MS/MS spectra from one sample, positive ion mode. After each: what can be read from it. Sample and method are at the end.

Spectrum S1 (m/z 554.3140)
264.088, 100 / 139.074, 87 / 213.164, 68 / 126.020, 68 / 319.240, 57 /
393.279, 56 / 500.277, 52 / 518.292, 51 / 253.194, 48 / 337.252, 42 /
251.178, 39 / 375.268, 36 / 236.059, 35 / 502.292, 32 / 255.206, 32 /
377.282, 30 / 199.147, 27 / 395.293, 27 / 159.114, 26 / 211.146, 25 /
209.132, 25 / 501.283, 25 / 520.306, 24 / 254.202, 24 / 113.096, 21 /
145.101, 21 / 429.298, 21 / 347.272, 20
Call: Composition C29H48NO7S+; not identified further. Class: Steroids and steroid derivatives. RT 4.4 min.
Peaks: 518.292 C29H44NO5S+ loss of 2 H2O; 500.277 C29H42NO4S+ loss of 3 H2O; 319.240 C21H35S+; 264.088 C10H18NO5S+; 253.194 C19H25+; 251.178 C19H23+; 236.059 C8H14NO5S+; 211.146 C16H19+; 209.132 C16H17+; 199.147 C15H19+; 145.101 C11H13+; 139.074 C8H11O2+; 126.020 C2H8NO3S+; 113.096 C7H13O+

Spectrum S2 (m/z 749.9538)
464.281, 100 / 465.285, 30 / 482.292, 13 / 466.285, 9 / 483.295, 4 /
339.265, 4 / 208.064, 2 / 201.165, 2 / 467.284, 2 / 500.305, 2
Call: Unassigned. RT 4.5 min.

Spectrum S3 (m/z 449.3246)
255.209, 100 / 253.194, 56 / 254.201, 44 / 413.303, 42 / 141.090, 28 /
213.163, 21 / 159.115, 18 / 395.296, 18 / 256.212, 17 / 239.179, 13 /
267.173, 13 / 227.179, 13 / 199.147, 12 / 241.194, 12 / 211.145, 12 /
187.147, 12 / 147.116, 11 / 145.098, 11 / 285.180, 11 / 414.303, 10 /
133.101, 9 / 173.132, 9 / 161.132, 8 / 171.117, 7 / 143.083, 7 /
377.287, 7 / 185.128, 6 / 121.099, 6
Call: Composition C27H45O5+; not identified further. Class: Steroids and steroid derivatives. RT 4.6 min.
Peaks: 413.303 C27H41O3+ loss of 2 H2O; 395.296 C27H39O2+ loss of 3 H2O; 255.209 C19H27+; 241.194 C18H25+; 239.179 C18H23+; 227.179 C17H23+; 213.163 C16H21+; 211.145 C16H19+; 199.147 C15H19+; 187.147 C14H19+; 173.132 C13H17+; 171.117 C13H15+; 161.132 C12H17+; 159.115 C12H15+; 147.116 C11H15+; 143.083 C11H11+; 141.090 C8H13O2+; 133.101 C10H13+; 121.099 C9H13+

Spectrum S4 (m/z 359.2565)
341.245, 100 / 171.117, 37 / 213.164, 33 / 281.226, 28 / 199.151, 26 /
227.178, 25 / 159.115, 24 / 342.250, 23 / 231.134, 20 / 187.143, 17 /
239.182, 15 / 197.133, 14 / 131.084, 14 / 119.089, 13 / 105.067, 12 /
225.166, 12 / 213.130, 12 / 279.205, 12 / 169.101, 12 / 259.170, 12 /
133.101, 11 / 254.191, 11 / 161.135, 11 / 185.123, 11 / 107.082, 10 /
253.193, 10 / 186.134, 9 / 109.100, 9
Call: Composition C23H35O3+; not identified further. Class: Steroids and steroid derivatives. RT 4.6 min.
Peaks: 341.245 C23H33O2+ loss of H2O; 281.226 C21H29+ loss of C2H6O3; 259.170 C17H23O2+; 253.193 C19H25+; 227.178 C17H23+; 213.164 C16H21+; 197.133 C15H17+; 171.117 C13H15+; 169.101 C13H13+; 159.115 C12H15+; 133.101 C10H13+; 131.084 C10H11+; 109.100 C8H13+

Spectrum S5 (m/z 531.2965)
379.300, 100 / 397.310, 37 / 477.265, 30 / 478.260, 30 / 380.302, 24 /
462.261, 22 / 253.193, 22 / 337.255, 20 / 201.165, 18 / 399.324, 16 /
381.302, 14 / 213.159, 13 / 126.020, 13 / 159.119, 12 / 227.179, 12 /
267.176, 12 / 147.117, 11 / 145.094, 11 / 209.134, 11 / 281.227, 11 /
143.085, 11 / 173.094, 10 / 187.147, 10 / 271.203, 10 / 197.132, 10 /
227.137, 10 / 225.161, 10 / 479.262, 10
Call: Composition C27H47O8S+; not identified further. RT 4.7 min.
Peaks: 477.265 C27H41O5S+ loss of 3 H2O; 399.324 C24H47O2S+; 397.310 C24H45O2S+; 271.203 C19H27O+; 253.193 C19H25+; 227.179 C17H23+; 225.161 C17H21+; 209.134 C13H21S+; 197.132 C15H17+; 187.147 C14H19+; 173.094 C12H13O+; 159.119 C9H19S+; 147.117 C11H15+; 143.085 C11H11+

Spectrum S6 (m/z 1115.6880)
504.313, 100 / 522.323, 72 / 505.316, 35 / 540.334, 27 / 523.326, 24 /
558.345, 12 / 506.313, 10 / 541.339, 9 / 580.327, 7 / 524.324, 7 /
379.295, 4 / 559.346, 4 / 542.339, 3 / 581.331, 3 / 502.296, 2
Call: Composition C58H103N2O14S2+; not identified further. RT 4.9 min.
Chance of each structure for C29H51NO7S [2M+H]+: 30% CC(CCCC(C)C1CCC2C3C(O)CC4CC(O)CCC4(C)C3CC(O)C12C)C(=O)NCCS(=O)(=O)O; 4% CC(CCCC(C)C1CCC2C3C(O)CC4CC(O)CC(O)C4(C)C3CCC12C)C(=O)NCCS(=O)(=O)O; 66% none of these

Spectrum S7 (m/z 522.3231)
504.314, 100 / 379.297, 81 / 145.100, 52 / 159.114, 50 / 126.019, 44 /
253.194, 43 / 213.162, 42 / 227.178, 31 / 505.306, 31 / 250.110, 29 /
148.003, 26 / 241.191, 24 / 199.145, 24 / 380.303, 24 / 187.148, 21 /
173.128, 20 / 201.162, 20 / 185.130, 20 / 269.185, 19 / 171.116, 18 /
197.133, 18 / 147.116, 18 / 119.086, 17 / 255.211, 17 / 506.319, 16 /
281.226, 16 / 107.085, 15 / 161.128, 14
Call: Composition C29H48NO5S+; not identified further. Class: Steroids and steroid derivatives. RT 4.9 min.
Peaks: 504.314 C29H46NO4S+ loss of H2O; 253.194 C19H25+; 250.110 C10H20NO4S+; 241.191 C18H25+; 227.178 C17H23+; 213.162 C16H21+; 201.162 C15H21+; 199.145 C15H19+; 187.148 C14H19+; 185.130 C14H17+; 171.116 C13H15+; 159.114 C12H15+; 147.116 C11H15+; 145.100 C11H13+; 126.019 C5H4NO3+; 119.086 C9H11+; 107.085 C8H11+

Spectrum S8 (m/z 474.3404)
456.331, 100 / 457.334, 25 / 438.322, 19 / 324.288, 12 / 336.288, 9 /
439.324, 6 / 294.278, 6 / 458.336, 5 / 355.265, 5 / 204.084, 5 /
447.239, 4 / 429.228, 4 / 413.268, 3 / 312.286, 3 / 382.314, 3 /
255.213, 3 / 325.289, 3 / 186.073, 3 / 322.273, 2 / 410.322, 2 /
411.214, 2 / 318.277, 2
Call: Tentative composition C25H48NO7+. RT 5.1 min.
Peaks: 456.331 C25H46NO6+ loss of H2O; 438.322 C25H44NO5+ loss of 2 H2O; 355.265 C24H35O2+; 336.288 C21H38NO2+; 324.288 C20H38NO2+; 294.278 C19H36NO+; 204.084 C8H14NO5+

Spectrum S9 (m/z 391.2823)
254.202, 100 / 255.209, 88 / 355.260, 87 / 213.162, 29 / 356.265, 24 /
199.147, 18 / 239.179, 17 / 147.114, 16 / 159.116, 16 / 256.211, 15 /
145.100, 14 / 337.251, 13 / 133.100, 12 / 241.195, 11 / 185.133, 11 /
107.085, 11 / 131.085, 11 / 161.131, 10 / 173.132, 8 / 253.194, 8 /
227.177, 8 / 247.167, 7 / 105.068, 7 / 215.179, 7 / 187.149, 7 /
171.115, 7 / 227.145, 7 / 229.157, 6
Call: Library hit: CC(CCC(=O)O)C1C(O)CC2C3C(O)CC4CC(O)CCC4(C)C3CCC21C; C24H40O5; [M+H-H2O]+. No standard was run, so an isomer is possible. RT 5.1 min.
Peaks: 355.260 C24H35O2+ loss of 2 H2O; 337.251 C24H33O+ loss of 3 H2O; 255.209 C19H27+; 247.167 C16H23O2+; 241.195 C18H25+; 227.177 C17H23+; 215.179 C16H23+; 213.162 C16H21+; 199.147 C15H19+; 187.149 C14H19+; 185.133 C14H17+; 173.132 C13H17+; 171.115 C13H15+; 161.131 C12H17+; 159.116 C12H15+; 145.100 C11H13+; 133.100 C10H13+; 131.085 C10H11+; 107.085 C8H11+; 105.068 C8H9+

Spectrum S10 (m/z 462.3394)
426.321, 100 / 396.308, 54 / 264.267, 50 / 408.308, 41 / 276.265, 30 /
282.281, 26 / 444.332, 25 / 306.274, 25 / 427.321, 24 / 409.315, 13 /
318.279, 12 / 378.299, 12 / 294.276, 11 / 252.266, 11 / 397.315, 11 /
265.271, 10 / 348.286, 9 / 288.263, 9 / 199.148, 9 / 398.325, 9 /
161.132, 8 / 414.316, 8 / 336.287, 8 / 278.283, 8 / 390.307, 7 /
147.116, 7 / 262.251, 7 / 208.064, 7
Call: Likely formula C24H47NO7 ([M+H]+, ion C24H48NO7+). RT 5.2 min.
Chance of each structure for C24H47NO7 [M+H]+: 7% CCCCCCCCCCCCCC=CC(O)C(CO)NC(C=O)C(O)C(O)C(O)CO (in silico); 5% CCCCCCCC(CCCCCC=CC(O)C(N)CO)C1OC(CO)C(O)C(O)C1O; 4% CCCCCCCCCCCCCC=CC(O)(C(N)CO)C1OC(CO)C(O)C(O)C1O; 84% none of these
Peaks: 444.332 C24H46NO6+ loss of H2O; 426.321 C24H44NO5+ loss of 2 H2O; 414.316 C23H44NO5+ loss of CH4O2; 409.315 C21H45O7+ loss of C3H3N; 408.308 C24H42NO4+ loss of 3 H2O; 398.325 C23H44NO4+ loss of CH2O2 + H2O; 396.308 C23H42NO4+ loss of CH6O3; 378.299 C23H40NO3+ loss of CH8O4; 348.286 C22H38NO2+; 336.287 C21H38NO2+; 318.279 C21H36NO+; 294.276 C19H36NO+; 282.281 C18H36NO+; 278.283 C19H36N+; 264.267 C18H34N+; 252.266 C17H34N+; 199.148 C15H19+; 161.132 C12H17+; 147.116 C11H15+

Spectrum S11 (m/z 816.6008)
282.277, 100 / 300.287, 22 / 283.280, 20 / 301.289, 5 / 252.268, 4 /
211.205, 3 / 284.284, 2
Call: No annotation. RT 5.4 min.

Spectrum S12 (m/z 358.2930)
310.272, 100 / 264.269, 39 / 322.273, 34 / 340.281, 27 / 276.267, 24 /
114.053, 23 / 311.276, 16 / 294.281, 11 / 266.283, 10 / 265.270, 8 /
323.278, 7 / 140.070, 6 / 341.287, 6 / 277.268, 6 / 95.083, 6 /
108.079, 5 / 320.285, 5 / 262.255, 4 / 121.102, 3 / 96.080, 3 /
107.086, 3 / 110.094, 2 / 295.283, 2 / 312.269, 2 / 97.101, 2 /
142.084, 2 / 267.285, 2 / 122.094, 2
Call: Composition C20H40NO4+; not identified further. RT 5.6 min.
Peaks: 340.281 C20H38NO3+ loss of H2O; 322.273 C20H36NO2+ loss of 2 H2O; 310.272 C19H36NO2+ loss of CH4O2; 276.267 C19H34N+ loss of CH6O4; 266.283 C18H36N+ loss of C2H4O4; 264.269 C18H34N+ loss of C2H6O4; 140.070 C7H10NO2+; 114.053 C5H8NO2+; 108.079 C7H10N+

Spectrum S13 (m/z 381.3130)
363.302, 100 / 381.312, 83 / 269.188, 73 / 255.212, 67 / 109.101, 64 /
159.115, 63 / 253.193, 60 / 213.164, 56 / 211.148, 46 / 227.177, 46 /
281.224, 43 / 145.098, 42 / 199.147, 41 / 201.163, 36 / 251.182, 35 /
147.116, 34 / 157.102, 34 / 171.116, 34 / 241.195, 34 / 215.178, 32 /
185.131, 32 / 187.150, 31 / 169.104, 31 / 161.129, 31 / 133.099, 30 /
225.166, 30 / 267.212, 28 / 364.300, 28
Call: Composition C27H41O+; not identified further. RT 5.7 min.
Peaks: 381.312 precursor; 363.302 C27H39+ loss of H2O; 281.224 C21H29+; 269.188 C19H25O+; 267.212 C20H27+; 255.212 C19H27+; 253.193 C19H25+; 241.195 C18H25+; 227.177 C17H23+; 215.178 C16H23+; 213.164 C16H21+; 211.148 C16H19+; 201.163 C15H21+; 199.147 C15H19+; 185.131 C14H17+; 171.116 C13H15+; 159.115 C12H15+; 157.102 C12H13+; 147.116 C11H15+; 133.099 C10H13+; 109.101 C8H13+

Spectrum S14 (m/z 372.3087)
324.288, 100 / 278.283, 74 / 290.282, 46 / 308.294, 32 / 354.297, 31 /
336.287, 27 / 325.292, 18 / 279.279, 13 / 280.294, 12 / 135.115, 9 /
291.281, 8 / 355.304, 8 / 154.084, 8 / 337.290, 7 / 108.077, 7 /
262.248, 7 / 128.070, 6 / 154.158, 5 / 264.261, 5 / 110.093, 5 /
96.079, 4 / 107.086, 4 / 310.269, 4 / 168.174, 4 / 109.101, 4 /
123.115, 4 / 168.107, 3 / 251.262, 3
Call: Composition C21H42NO4+; not identified further. RT 5.7 min.
Peaks: 354.297 C21H40NO3+ loss of H2O; 336.287 C21H38NO2+ loss of 2 H2O; 324.288 C20H38NO2+ loss of CH4O2; 308.294 C20H38NO+ loss of CH2O2 + H2O; 290.282 C20H36N+ loss of CH6O4; 278.283 C19H36N+ loss of C2H6O4; 154.158 C10H20N+; 154.084 C8H12NO2+; 135.115 C10H15+; 128.070 C6H10NO2+; 107.086 C8H11+; 96.079 C6H10N+

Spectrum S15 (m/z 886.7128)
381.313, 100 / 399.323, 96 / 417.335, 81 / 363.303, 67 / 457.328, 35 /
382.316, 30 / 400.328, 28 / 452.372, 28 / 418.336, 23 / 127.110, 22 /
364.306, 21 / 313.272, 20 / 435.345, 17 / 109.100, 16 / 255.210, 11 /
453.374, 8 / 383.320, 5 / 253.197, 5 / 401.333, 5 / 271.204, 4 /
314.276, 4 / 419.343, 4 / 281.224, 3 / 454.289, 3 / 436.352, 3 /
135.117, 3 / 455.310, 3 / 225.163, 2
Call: Composition C54H96NO8+; not identified further. Another ion of the same compound would help confirm this. RT 5.8 min.
Peaks: 457.328 C29H45O4+; 452.372 C27H50NO4+; 435.345 C27H47O4+; 417.335 C27H45O3+; 399.323 C27H43O2+; 381.313 C27H41O+; 363.303 C27H39+; 313.272 C19H37O3+; 271.204 C19H27O+; 255.210 C19H27+; 127.110 C8H15O+; 109.100 C8H13+

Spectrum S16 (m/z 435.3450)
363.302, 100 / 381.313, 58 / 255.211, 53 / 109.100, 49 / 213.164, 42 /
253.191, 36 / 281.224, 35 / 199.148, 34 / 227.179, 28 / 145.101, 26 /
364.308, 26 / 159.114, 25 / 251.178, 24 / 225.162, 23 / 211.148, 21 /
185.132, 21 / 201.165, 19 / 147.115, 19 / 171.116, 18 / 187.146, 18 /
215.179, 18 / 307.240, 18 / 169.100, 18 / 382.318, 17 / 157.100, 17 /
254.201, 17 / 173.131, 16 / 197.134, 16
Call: Composition C27H47O4+; not identified further. Class: Steroids and steroid derivatives. Possibly an in-source product of S15. RT 5.8 min.
Peaks: 381.313 C27H41O+ loss of 3 H2O; 363.302 C27H39+ loss of H8O4; 227.179 C17H23+; 225.162 C17H21+; 215.179 C16H23+; 213.164 C16H21+; 211.148 C16H19+; 201.165 C15H21+; 199.148 C15H19+; 187.146 C14H19+; 185.132 C14H17+; 173.131 C13H17+; 171.116 C13H15+; 169.100 C13H13+; 157.100 C12H13+; 147.115 C11H15+; 145.101 C11H13+; 109.100 C8H13+

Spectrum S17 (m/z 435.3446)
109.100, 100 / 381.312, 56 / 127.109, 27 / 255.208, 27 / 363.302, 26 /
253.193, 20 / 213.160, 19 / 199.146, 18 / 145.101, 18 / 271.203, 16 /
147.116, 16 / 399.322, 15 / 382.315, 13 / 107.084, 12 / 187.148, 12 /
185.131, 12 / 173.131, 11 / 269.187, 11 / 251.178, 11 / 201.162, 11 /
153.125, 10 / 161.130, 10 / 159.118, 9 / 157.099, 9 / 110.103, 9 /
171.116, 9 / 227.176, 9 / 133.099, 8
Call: Composition C27H47O4+; not identified further. RT 6.7 min.
Peaks: 399.322 C27H43O2+ loss of 2 H2O; 381.312 C27H41O+ loss of 3 H2O; 363.302 C27H39+ loss of H8O4; 227.176 C17H23+; 201.162 C15H21+; 199.146 C15H19+; 187.148 C14H19+; 185.131 C14H17+; 173.131 C13H17+; 171.116 C13H15+; 157.099 C12H13+; 153.125 C10H17O+; 147.116 C11H15+; 145.101 C11H13+; 133.099 C10H13+; 127.109 C8H15O+; 109.100 C8H13+; 107.084 C8H11+

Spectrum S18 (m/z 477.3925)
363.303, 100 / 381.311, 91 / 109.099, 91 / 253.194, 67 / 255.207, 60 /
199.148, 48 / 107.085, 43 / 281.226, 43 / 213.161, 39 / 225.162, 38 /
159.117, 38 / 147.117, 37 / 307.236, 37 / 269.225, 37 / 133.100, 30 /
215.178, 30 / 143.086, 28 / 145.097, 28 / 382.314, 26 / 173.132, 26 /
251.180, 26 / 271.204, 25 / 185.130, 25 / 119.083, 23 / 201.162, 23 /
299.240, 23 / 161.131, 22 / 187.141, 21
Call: Tentative composition C30H53O4+. RT 7.1 min.
Peaks: 381.311 C27H41O+ loss of C3H12O3; 363.303 C27H39+; 255.207 C19H27+; 253.194 C19H25+; 251.180 C19H23+; 225.162 C17H21+; 215.178 C16H23+; 213.161 C16H21+; 201.162 C15H21+; 199.148 C15H19+; 185.130 C14H17+; 173.132 C13H17+; 161.131 C12H17+; 159.117 C12H15+; 147.117 C11H15+; 143.086 C11H11+; 133.100 C10H13+; 119.083 C9H11+; 109.099 C8H13+; 107.085 C8H11+

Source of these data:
Source given for the study: animalia
Instrument: maXis
Preparation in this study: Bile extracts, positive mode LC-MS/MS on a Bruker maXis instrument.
Method: positive mode LC-MS/MS, maXis
Material: bile
Data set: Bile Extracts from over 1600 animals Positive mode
